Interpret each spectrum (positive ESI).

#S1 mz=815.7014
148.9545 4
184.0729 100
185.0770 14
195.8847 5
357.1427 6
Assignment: Fragments are those of a sphingomyelin. Mass fits SM 42:1;O2, C47H95N2O6P, as [M+H]+. Sum composition; the individual chains are not resolved. Observed at 3134 s.
Peak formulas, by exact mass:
- m/z 184.0729 C5H15NO4P+

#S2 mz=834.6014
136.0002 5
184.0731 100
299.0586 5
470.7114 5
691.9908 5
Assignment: phosphatidylcholine; PC 40:6; C48H84NO8P; [M+H]+. Only the total of carbons and double bonds is known. Observed at 3132 s.
Peak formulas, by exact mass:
- m/z 184.0731 C5H15NO4P+

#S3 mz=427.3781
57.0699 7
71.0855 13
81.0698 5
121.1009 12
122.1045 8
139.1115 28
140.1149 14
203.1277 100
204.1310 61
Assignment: C26H51O4+; most likely C26H50O4 as [M+H]+. No structure assigned. Class: Fatty Acyls. Observed at 3133 s.
Peak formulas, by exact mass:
- m/z 203.1277 C10H19O4+
- m/z 139.1115 C9H15O+
- m/z 121.1009 C9H13+
- m/z 81.0698 C6H9+
- m/z 71.0855 C5H11+
- m/z 57.0699 C4H9+
Chance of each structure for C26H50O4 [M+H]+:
- bis (2ethylhexyl) sebacate, CCCCC(CC)COC(=O)CCCCCCCCC(=O)OCC(CC)CCCC 0.30
- Dioctyl sebacate, CCCCCCCCOC(=O)CCCCCCCCC(=O)OCCCCCCCC 0.18
- bis(6-methylheptyl) decanedioate, CC(C)CCCCCOC(=O)CCCCCCCCC(=O)OCCCCCC(C)C 0.05
- bis(2-ethylhexyl) 2-ethyloctanedioate, CCCCC(CC)COC(=O)CCCCCC(CC)C(=O)OCC(CC)CCCC 0.04
- not listed 0.43

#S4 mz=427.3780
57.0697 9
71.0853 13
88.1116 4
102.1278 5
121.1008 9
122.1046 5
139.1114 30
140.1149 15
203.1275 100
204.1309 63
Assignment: C26H51O4+; most likely C26H50O4 as [M+H]+. No structure assigned. Class: Fatty Acyls. Observed at 3159 s.
Peak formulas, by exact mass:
- m/z 203.1275 C10H19O4+
- m/z 139.1114 C9H15O+
- m/z 121.1008 C9H13+
- m/z 71.0853 C5H11+
- m/z 57.0697 C4H9+
Chance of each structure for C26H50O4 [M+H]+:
- bis (2ethylhexyl) sebacate, CCCCC(CC)COC(=O)CCCCCCCCC(=O)OCC(CC)CCCC 0.30
- Dioctyl sebacate, CCCCCCCCOC(=O)CCCCCCCCC(=O)OCCCCCCCC 0.18
- bis(6-methylheptyl) decanedioate, CC(C)CCCCCOC(=O)CCCCCCCCC(=O)OCCCCCC(C)C 0.05
- bis(2-ethylhexyl) 2-ethyloctanedioate, CCCCC(CC)COC(=O)CCCCCC(CC)C(=O)OCC(CC)CCCC 0.04
- not listed 0.43

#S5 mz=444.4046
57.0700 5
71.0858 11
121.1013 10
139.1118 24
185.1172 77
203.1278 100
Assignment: Composition C26H54NO4+; not identified further. Class: Fatty Acyls. Observed at 3178 s.
Peak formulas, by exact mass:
- m/z 203.1278 C10H19O4+
- m/z 185.1172 C10H17O3+
- m/z 139.1118 C9H15O+
- m/z 121.1013 C9H13+
- m/z 71.0858 C5H11+
- m/z 57.0700 C4H9+

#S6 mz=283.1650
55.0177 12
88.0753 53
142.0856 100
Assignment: Tentative composition C14H23N2O4+. Observed at 3175 s.
Peak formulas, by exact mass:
- m/z 142.0856 C7H12NO2+
- m/z 88.0753 C4H10NO+
- m/z 55.0177 C3H3O+

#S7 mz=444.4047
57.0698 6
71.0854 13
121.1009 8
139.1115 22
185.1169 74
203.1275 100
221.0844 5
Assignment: Composition C26H54NO4+; not identified further. Class: Fatty Acyls. Observed at 3138 s.
Peak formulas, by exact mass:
- m/z 203.1275 C10H19O4+
- m/z 185.1169 C10H17O3+
- m/z 139.1115 C9H15O+
- m/z 121.1009 C9H13+
- m/z 71.0854 C5H11+
- m/z 57.0698 C4H9+

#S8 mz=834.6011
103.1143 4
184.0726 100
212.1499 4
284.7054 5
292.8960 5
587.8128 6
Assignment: Level 3: PC 40:6 | C48H84NO8P | [M+H]+. Observed at 3182 s.
Peak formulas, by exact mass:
- m/z 184.0726 C5H15NO4P+

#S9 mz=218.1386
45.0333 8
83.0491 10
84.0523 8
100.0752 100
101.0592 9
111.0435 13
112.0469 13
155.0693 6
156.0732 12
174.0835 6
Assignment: Composition C10H20NO4+; not identified further. Observed at 3138 s.
Peak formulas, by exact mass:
- m/z 155.0693 C8H11O3+ loss of C2H9NO
- m/z 111.0435 C6H7O2+
- m/z 101.0592 C5H9O2+
- m/z 100.0752 C5H10NO+
- m/z 83.0491 C5H7O+
- m/z 45.0333 C2H5O+

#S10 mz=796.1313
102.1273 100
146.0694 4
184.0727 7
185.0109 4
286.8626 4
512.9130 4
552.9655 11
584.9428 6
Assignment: No confident match or formula. Observed at 3153 s.

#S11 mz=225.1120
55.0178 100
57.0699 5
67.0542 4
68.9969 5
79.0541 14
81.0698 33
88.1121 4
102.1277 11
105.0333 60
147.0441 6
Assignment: C12H17O4+; most likely C12H16O4 as [M+H]+. No structure assigned. Observed at 3169 s.
Peak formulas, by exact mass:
- m/z 147.0441 C9H7O2+ loss of C3H10O2
- m/z 105.0333 C7H5O+
- m/z 81.0698 C6H9+
- m/z 79.0541 C6H7+
- m/z 68.9969 C3HO2+
- m/z 67.0542 C5H7+
- m/z 57.0699 C4H9+
- m/z 55.0178 C3H3O+
Chance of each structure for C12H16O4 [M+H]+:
- (2-prop-2-enoyloxycyclohexyl) prop-2-enoate, C=CC(=O)OC1CCCCC1OC(=O)C=C 0.10
- (4-prop-2-enoyloxycyclohexyl) prop-2-enoate, C=CC(=O)OC1CCC(OC(=O)C=C)CC1 0.08
- (3-prop-2-enoyloxycyclohexyl) prop-2-enoate, C=CC(=O)OC1CCCC(OC(=O)C=C)C1 0.03
- not listed 0.79

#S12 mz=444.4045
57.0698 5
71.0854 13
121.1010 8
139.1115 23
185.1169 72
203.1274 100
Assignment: Composition C26H54NO4+; not identified further. Class: Fatty Acyls. Observed at 3165 s.
Peak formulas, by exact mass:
- m/z 203.1274 C10H19O4+
- m/z 185.1169 C10H17O3+
- m/z 139.1115 C9H15O+
- m/z 121.1010 C9H13+
- m/z 71.0854 C5H11+
- m/z 57.0698 C4H9+

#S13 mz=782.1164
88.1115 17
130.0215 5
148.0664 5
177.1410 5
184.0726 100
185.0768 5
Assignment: Unknown. Observed at 3157 s.

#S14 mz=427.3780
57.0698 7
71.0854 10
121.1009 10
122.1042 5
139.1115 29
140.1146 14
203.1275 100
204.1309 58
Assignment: C26H51O4+; most likely C26H50O4 as [M+H]+. No structure assigned. Class: Fatty Acyls. Observed at 3176 s.
Peak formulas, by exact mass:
- m/z 203.1275 C10H19O4+
- m/z 139.1115 C9H15O+
- m/z 121.1009 C9H13+
- m/z 71.0854 C5H11+
- m/z 57.0698 C4H9+
Chance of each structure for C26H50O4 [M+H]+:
- bis (2ethylhexyl) sebacate, CCCCC(CC)COC(=O)CCCCCCCCC(=O)OCC(CC)CCCC 0.30
- Dioctyl sebacate, CCCCCCCCOC(=O)CCCCCCCCC(=O)OCCCCCCCC 0.18
- bis(6-methylheptyl) decanedioate, CC(C)CCCCCOC(=O)CCCCCCCCC(=O)OCCCCCC(C)C 0.05
- bis(2-ethylhexyl) 2-ethyloctanedioate, CCCCC(CC)COC(=O)CCCCCC(CC)C(=O)OCC(CC)CCCC 0.04
- not listed 0.43

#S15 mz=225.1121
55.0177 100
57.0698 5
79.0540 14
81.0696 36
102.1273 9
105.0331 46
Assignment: Composition C12H17O4+; not identified further. Observed at 3182 s.
Peak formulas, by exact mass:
- m/z 105.0331 C7H5O+
- m/z 81.0696 C6H9+
- m/z 79.0540 C6H7+
- m/z 57.0698 C4H9+
- m/z 55.0177 C3H3O+

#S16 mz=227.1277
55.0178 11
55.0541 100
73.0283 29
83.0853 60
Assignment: C12H19O4+; most likely C12H18O4 as [M+H]+. No structure assigned. Observed at 3169 s.
Peak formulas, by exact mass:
- m/z 83.0853 C6H11+
- m/z 73.0283 C3H5O2+
- m/z 55.0541 C4H7+
- m/z 55.0178 C3H3O+
Chance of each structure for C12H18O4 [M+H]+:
- 1,6-Bis(acryloyloxy)hexane, C=CC(=O)OCCCCCCOC(=O)C=C 0.49
- (3-methyl-5-prop-2-enoyloxypentyl) prop-2-enoate, C=CC(=O)OCCC(C)CCOC(=O)C=C 0.07
- 2-prop-2-enoyloxyhexyl prop-2-enoate, C=CC(=O)OCC(CCCC)OC(=O)C=C 0.04
- 5-prop-2-enoyloxyhexyl prop-2-enoate, C=CC(=O)OCCCCC(C)OC(=O)C=C 0.04
- not listed 0.36

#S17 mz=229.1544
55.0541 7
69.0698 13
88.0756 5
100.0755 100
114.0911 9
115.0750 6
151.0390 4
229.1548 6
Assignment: Tentative composition C11H21N2O3+. Observed at 3180 s.
Peak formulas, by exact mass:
- m/z 229.1548 precursor
- m/z 115.0750 C6H11O2+
- m/z 114.0911 C6H12NO+
- m/z 100.0755 C5H10NO+
- m/z 88.0756 C4H10NO+
- m/z 69.0698 C5H9+
- m/z 55.0541 C4H7+

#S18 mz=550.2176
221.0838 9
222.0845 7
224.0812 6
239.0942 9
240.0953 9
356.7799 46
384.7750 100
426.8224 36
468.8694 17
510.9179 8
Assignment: Not annotated. Observed at 3145 s.

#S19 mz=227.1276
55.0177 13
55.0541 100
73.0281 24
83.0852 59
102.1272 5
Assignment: C12H19O4+; most likely C12H18O4 as [M+H]+. No structure assigned. Observed at 3129 s.
Peak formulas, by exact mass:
- m/z 83.0852 C6H11+
- m/z 73.0281 C3H5O2+
- m/z 55.0541 C4H7+
- m/z 55.0177 C3H3O+
Chance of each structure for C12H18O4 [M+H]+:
- 1,6-Bis(acryloyloxy)hexane, C=CC(=O)OCCCCCCOC(=O)C=C 0.49
- (3-methyl-5-prop-2-enoyloxypentyl) prop-2-enoate, C=CC(=O)OCCC(C)CCOC(=O)C=C 0.07
- 2-prop-2-enoyloxyhexyl prop-2-enoate, C=CC(=O)OCC(CCCC)OC(=O)C=C 0.04
- 5-prop-2-enoyloxyhexyl prop-2-enoate, C=CC(=O)OCCCCC(C)OC(=O)C=C 0.04
- not listed 0.36

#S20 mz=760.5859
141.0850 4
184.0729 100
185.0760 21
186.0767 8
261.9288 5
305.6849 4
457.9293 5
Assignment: Fragments are those of a phosphatidylcholine. Mass fits PC 34:1, C42H82NO8P, as [M+H]+. Observed at 3144 s.
Peak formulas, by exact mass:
- m/z 184.0729 C5H15NO4P+

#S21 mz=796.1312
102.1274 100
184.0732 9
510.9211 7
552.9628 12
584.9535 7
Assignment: Unknown. Observed at 3139 s.

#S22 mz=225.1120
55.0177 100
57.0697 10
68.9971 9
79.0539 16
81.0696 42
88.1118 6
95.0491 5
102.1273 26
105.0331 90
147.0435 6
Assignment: C12H17O4+; most likely C12H16O4 as [M+H]+. No structure assigned. Observed at 3154 s.
Peak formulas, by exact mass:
- m/z 147.0435 C9H7O2+ loss of C3H10O2
- m/z 105.0331 C7H5O+
- m/z 95.0491 C6H7O+
- m/z 81.0696 C6H9+
- m/z 79.0539 C6H7+
- m/z 68.9971 C3HO2+
- m/z 57.0697 C4H9+
- m/z 55.0177 C3H3O+
Chance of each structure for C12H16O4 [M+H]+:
- (2-prop-2-enoyloxycyclohexyl) prop-2-enoate, C=CC(=O)OC1CCCCC1OC(=O)C=C 0.10
- (4-prop-2-enoyloxycyclohexyl) prop-2-enoate, C=CC(=O)OC1CCC(OC(=O)C=C)CC1 0.08
- (3-prop-2-enoyloxycyclohexyl) prop-2-enoate, C=CC(=O)OC1CCCC(OC(=O)C=C)C1 0.03
- not listed 0.79

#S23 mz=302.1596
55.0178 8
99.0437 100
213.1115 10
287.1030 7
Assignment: C14H24NO6+; most likely C14H20O6 as [M+NH4]+. No structure assigned. Observed at 3145 s.
Peak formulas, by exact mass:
- m/z 213.1115 C11H17O4+ loss of C3H7NO2
- m/z 99.0437 C5H7O2+
- m/z 55.0178 C3H3O+

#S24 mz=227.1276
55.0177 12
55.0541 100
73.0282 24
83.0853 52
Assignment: C12H19O4+; most likely C12H18O4 as [M+H]+. No structure assigned. Observed at 3142 s.
Peak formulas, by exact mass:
- m/z 83.0853 C6H11+
- m/z 73.0282 C3H5O2+
- m/z 55.0541 C4H7+
- m/z 55.0177 C3H3O+
Chance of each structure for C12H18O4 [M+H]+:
- 1,6-Bis(acryloyloxy)hexane, C=CC(=O)OCCCCCCOC(=O)C=C 0.49
- (3-methyl-5-prop-2-enoyloxypentyl) prop-2-enoate, C=CC(=O)OCCC(C)CCOC(=O)C=C 0.07
- 2-prop-2-enoyloxyhexyl prop-2-enoate, C=CC(=O)OCC(CCCC)OC(=O)C=C 0.04
- 5-prop-2-enoyloxyhexyl prop-2-enoate, C=CC(=O)OCCCCC(C)OC(=O)C=C 0.04
- not listed 0.36

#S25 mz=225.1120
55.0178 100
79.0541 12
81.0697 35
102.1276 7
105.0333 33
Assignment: C12H17O4+; most likely C12H16O4 as [M+H]+. No structure assigned. Observed at 3141 s.
Peak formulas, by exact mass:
- m/z 105.0333 C7H5O+
- m/z 81.0697 C6H9+
- m/z 79.0541 C6H7+
- m/z 55.0178 C3H3O+
Chance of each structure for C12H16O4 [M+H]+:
- (2-prop-2-enoyloxycyclohexyl) prop-2-enoate, C=CC(=O)OC1CCCCC1OC(=O)C=C 0.10
- (4-prop-2-enoyloxycyclohexyl) prop-2-enoate, C=CC(=O)OC1CCC(OC(=O)C=C)CC1 0.08
- (3-prop-2-enoyloxycyclohexyl) prop-2-enoate, C=CC(=O)OC1CCCC(OC(=O)C=C)C1 0.03
- not listed 0.79

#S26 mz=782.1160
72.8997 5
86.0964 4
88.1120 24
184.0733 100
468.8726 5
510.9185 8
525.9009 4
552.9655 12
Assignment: Unassigned. Observed at 3138 s.

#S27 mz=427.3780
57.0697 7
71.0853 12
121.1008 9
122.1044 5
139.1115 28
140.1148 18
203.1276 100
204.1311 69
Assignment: C26H51O4+; most likely C26H50O4 as [M+H]+. No structure assigned. Class: Fatty Acyls. Observed at 3146 s.
Peak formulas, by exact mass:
- m/z 203.1276 C10H19O4+
- m/z 139.1115 C9H15O+
- m/z 121.1008 C9H13+
- m/z 71.0853 C5H11+
- m/z 57.0697 C4H9+
Chance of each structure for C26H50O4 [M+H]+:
- bis (2ethylhexyl) sebacate, CCCCC(CC)COC(=O)CCCCCCCCC(=O)OCC(CC)CCCC 0.30
- Dioctyl sebacate, CCCCCCCCOC(=O)CCCCCCCCC(=O)OCCCCCCCC 0.18
- bis(6-methylheptyl) decanedioate, CC(C)CCCCCOC(=O)CCCCCCCCC(=O)OCCCCCC(C)C 0.05
- bis(2-ethylhexyl) 2-ethyloctanedioate, CCCCC(CC)COC(=O)CCCCCC(CC)C(=O)OCC(CC)CCCC 0.04
- not listed 0.43

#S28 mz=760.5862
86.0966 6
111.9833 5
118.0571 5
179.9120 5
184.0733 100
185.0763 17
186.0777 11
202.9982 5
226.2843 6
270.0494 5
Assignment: Fragments are those of a phosphatidylcholine. Mass fits PC 34:1, C42H82NO8P, as [M+H]+. Observed at 3167 s.
Peak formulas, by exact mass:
- m/z 184.0733 C5H15NO4P+
- m/z 86.0966 C5H12N+

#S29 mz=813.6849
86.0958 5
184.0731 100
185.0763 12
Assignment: SM 42:2;O2, C47H93N2O6P, [M+H]+; sphingomyelin by its class-specific fragments. Observed at 3139 s.
Peak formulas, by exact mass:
- m/z 184.0731 C5H15NO4P+
- m/z 86.0958 C5H12N+

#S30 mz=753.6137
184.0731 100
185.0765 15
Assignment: Unassigned. Observed at 3171 s.

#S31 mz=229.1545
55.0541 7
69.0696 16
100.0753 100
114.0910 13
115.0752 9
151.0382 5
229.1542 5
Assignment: Tentative composition C11H21N2O3+. Observed at 3144 s.
Peak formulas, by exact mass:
- m/z 229.1542 precursor
- m/z 115.0752 C6H11O2+
- m/z 114.0910 C6H12NO+
- m/z 100.0753 C5H10NO+
- m/z 69.0696 C5H9+
- m/z 55.0541 C4H7+

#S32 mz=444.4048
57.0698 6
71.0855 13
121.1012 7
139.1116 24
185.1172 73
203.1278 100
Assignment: C26H54NO4+; most likely C26H50O4 as [M+NH4]+. No structure assigned. Class: Fatty Acyls. Observed at 3152 s.
Peak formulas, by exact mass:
- m/z 203.1278 C10H19O4+
- m/z 185.1172 C10H17O3+
- m/z 139.1116 C9H15O+
- m/z 121.1012 C9H13+
- m/z 71.0855 C5H11+
- m/z 57.0698 C4H9+
Chance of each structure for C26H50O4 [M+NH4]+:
- bis (2ethylhexyl) sebacate, CCCCC(CC)COC(=O)CCCCCCCCC(=O)OCC(CC)CCCC 0.22
- Dioctyl sebacate, CCCCCCCCOC(=O)CCCCCCCCC(=O)OCCCCCCCC 0.08
- not listed 0.70

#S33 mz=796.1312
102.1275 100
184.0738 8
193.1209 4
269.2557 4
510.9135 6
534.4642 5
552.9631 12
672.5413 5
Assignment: Unassigned. Observed at 3178 s.

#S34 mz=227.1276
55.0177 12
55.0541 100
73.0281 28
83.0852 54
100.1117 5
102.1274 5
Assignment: C12H19O4+; most likely C12H18O4 as [M+H]+. No structure assigned. Observed at 3155 s.
Peak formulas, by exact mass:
- m/z 83.0852 C6H11+
- m/z 73.0281 C3H5O2+
- m/z 55.0541 C4H7+
- m/z 55.0177 C3H3O+
Chance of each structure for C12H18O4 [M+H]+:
- 1,6-Bis(acryloyloxy)hexane, C=CC(=O)OCCCCCCOC(=O)C=C 0.49
- (3-methyl-5-prop-2-enoyloxypentyl) prop-2-enoate, C=CC(=O)OCCC(C)CCOC(=O)C=C 0.07
- 2-prop-2-enoyloxyhexyl prop-2-enoate, C=CC(=O)OCC(CCCC)OC(=O)C=C 0.04
- 5-prop-2-enoyloxyhexyl prop-2-enoate, C=CC(=O)OCCCCC(C)OC(=O)C=C 0.04
- not listed 0.36

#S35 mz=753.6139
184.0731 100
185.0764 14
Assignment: Unknown. Observed at 3144 s.

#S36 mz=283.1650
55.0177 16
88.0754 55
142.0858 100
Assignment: Tentative composition C14H23N2O4+. Observed at 3161 s.
Peak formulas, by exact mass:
- m/z 142.0858 C7H12NO2+
- m/z 88.0754 C4H10NO+
- m/z 55.0177 C3H3O+

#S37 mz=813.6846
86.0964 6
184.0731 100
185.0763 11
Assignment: SM 42:2;O2, C47H93N2O6P, [M+H]+; sphingomyelin by its class-specific fragments. Observed at 3174 s.
Peak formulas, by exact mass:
- m/z 184.0731 C5H15NO4P+
- m/z 86.0964 C5H12N+

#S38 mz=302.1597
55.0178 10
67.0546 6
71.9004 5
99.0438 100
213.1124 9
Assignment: C14H24NO6+; most likely C14H20O6 as [M+NH4]+. No structure assigned. Observed at 3170 s.
Peak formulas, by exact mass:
- m/z 213.1124 C11H17O4+ loss of C3H7NO2
- m/z 99.0438 C5H7O2+
- m/z 67.0546 C5H7+
- m/z 55.0178 C3H3O+

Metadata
Organism or sample type: Homo sapiens
Instrument: Orbitrap Eclipse
Study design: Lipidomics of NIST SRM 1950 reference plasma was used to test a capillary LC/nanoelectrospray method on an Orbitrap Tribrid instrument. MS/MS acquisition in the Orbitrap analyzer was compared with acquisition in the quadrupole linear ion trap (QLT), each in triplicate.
Sample metadata: material: plasma (NIST SRM 1950 reference material)
Title: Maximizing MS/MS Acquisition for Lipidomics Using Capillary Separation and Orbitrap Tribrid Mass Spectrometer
